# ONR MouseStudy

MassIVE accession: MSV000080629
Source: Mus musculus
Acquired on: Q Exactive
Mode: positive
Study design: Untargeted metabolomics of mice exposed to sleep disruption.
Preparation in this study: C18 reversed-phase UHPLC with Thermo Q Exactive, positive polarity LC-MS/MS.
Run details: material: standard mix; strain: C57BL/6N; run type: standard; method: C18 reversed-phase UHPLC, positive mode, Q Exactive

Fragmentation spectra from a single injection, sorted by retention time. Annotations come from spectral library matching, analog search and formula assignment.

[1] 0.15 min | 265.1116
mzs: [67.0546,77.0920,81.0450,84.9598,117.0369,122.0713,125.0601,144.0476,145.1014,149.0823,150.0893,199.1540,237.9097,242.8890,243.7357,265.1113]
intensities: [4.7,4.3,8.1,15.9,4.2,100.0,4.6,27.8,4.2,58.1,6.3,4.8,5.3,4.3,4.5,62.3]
Assigned ions: 149.0823 C7H9N4+, 122.0713 C6H8N3+. Composition C12H17N4OS+; not identified further. Class: Diazines. (p = 1.00)

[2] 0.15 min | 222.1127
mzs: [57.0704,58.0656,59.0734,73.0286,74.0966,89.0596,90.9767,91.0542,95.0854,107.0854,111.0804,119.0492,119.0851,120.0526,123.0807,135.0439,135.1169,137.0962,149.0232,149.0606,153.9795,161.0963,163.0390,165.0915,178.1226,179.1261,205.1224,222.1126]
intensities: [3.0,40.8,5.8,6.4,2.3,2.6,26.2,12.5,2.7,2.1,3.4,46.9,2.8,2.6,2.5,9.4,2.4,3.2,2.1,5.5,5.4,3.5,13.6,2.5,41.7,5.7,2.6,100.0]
Peaks explained: 178.1226 C11H16NO+, 163.0390 C9H7O3+, 119.0492 C8H7O+, 58.0656 C3H8N+. Composition C12H16NO3+; not identified further. (p = 1.00).
Structure candidates for C12H16NO3 [M]+, most likely first: 0.09 C[N+](C)(C)CC(=O)c1ccc(C(=O)O)cc1 (in silico) | 0.07 C[N+](C)(C)C(C(=O)O)C(=O)c1ccccc1 (in silico) | 0.84 not listed

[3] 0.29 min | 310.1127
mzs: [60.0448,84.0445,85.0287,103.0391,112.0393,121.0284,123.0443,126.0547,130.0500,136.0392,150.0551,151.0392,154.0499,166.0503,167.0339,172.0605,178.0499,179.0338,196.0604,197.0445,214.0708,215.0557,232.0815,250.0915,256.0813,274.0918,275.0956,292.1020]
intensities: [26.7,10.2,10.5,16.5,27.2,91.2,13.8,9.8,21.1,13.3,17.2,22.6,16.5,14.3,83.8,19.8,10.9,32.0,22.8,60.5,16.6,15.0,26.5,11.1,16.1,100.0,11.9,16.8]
Fragments: 274.0918 C11H16NO7+, 197.0445 C9H9O5+, 179.0338 C9H7O4+, 167.0339 C8H7O4+, 121.0284 C7H5O2+, 112.0393 C5H6NO2+. [M+H]+ of N-acetylneuraminate (C11H19NO9); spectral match. CC(=O)NC1C(O)CC(O)(C(=O)O)OC1C(O)C(O)CO Could also be Aceneuramic acid (CC(=O)NC(C(O)CC(=O)C(=O)O)C(O)C(O)C(O)CO).

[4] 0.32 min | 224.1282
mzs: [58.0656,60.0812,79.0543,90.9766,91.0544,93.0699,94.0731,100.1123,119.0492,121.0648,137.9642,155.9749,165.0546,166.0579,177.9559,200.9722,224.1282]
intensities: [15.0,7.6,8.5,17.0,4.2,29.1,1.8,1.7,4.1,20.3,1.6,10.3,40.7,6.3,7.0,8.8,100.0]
Composition C12H18NO3+; not identified further. (p = 1.00)

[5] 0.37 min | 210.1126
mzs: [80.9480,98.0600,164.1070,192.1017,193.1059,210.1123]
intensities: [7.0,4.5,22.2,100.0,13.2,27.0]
Fragment formulas: 192.1017 C11H14NO2+, 164.1070 C10H14NO+, 98.0600 C5H8NO+. Likely formula C11H15NO3 ([M+H]+, ion C11H16NO3+). (p = 0.96).
Structure candidates for C11H15NO3 [M+H]+, most likely first: 0.12 C=CC1C(O)OC=C2C(=O)N(C)CCC21 | 0.05 1-methyl-2-oxo-1-azaspiro[4.5]dec-6-ene-9-carboxylic acid, CN1C(=O)CCC12C=CCC(C(=O)O)C2 | 0.83 not listed

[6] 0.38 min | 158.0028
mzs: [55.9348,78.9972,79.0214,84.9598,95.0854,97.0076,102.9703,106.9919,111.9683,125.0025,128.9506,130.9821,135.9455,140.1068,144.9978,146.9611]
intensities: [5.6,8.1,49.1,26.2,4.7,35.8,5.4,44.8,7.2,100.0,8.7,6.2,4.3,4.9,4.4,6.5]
Not annotated.

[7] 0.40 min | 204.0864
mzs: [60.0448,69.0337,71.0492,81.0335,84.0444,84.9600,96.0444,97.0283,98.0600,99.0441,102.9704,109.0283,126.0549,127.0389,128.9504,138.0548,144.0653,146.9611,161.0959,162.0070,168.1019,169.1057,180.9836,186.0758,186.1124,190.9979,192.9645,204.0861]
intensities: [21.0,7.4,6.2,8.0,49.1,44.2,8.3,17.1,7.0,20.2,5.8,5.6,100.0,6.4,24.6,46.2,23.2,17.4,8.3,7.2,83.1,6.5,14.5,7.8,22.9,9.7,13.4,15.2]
Assigned ions: 138.0548 C7H8NO2+, 126.0549 C6H8NO2+, 84.0444 C4H6NO+. Composition C8H14NO5+; not identified further. (p = 1.00).
Structure candidates, most likely first: 0.05 CC(=O)NC1C(O)C(O)OC(CO)C1O as [M+H-H2O]+ | 0.04 CC1=NC2C(O1)OC(CO)C(O)C2O as [M+H]+ | 0.03 N-acetylglucosamine, CC(=O)NC1C(O)OC(CO)C(O)C1O as [M+H-H2O]+ | 0.88 not listed

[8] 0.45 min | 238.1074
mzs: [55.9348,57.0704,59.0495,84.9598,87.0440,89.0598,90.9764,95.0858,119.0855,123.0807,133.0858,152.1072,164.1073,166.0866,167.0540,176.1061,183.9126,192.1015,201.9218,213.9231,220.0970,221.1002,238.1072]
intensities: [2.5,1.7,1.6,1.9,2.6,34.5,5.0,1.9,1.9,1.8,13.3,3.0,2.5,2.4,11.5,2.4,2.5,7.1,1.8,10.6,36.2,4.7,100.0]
Main product ions: 220.0970 C12H14NO3+, 192.1015 C11H14NO2+, 152.1072 C9H14NO+, 133.0858 C6H13O3+, 89.0598 C4H9O2+, 87.0440 C4H7O2+. Composition C12H16NO4+; not identified further. (p = 0.99)

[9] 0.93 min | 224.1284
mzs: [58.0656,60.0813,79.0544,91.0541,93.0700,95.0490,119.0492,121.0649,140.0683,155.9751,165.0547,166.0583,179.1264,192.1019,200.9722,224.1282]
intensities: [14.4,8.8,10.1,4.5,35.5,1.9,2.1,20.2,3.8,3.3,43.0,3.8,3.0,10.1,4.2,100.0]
Fragment formulas: 192.1019 C11H14NO2+, 165.0547 C9H9O3+, 121.0649 C8H9O+, 93.0700 C7H9+, 79.0544 C6H7+, 58.0656 C3H8N+. Composition C12H18NO3+; not identified further. (p = 1.00)

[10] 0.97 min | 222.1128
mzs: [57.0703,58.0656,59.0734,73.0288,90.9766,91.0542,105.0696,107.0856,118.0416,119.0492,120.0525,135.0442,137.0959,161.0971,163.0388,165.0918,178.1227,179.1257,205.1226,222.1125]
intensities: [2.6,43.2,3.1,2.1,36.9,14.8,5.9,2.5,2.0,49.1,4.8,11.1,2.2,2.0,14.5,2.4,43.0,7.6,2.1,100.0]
Fragment formulas: 178.1227 C11H16NO+, 119.0492 C8H7O+, 91.0542 C7H7+, 58.0656 C3H8N+. Composition C12H16NO3+; not identified further. (p = 1.00).
Structure candidates for C12H16NO3 [M]+, most likely first: 0.09 C[N+](C)(C)CC(=O)c1ccc(C(=O)O)cc1 (in silico) | 0.07 C[N+](C)(C)C(C(=O)O)C(=O)c1ccccc1 (in silico) | 0.84 not listed

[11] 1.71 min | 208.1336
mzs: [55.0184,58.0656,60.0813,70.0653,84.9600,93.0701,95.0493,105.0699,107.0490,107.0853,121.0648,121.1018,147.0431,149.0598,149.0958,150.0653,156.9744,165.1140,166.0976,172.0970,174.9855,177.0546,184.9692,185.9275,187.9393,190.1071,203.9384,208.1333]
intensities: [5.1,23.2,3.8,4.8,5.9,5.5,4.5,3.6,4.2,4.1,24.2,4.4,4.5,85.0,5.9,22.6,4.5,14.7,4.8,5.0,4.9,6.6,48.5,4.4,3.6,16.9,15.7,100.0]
Peaks explained: 149.0598 C9H9O2+, 121.0648 C8H9O+. Composition C12H18NO2+; not identified further. (p = 0.92)

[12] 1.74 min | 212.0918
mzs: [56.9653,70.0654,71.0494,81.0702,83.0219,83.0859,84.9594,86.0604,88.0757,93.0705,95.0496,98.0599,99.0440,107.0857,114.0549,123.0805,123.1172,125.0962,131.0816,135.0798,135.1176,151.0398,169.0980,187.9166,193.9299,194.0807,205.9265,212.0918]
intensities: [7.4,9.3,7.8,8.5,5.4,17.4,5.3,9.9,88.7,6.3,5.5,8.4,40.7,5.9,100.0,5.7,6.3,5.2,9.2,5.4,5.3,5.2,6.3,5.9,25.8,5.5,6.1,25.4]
Fragment formulas: 114.0549 C5H8NO2+, 99.0440 C5H7O2+, 88.0757 C4H10NO+. Composition C10H14NO4+; not identified further. (p = 1.00)
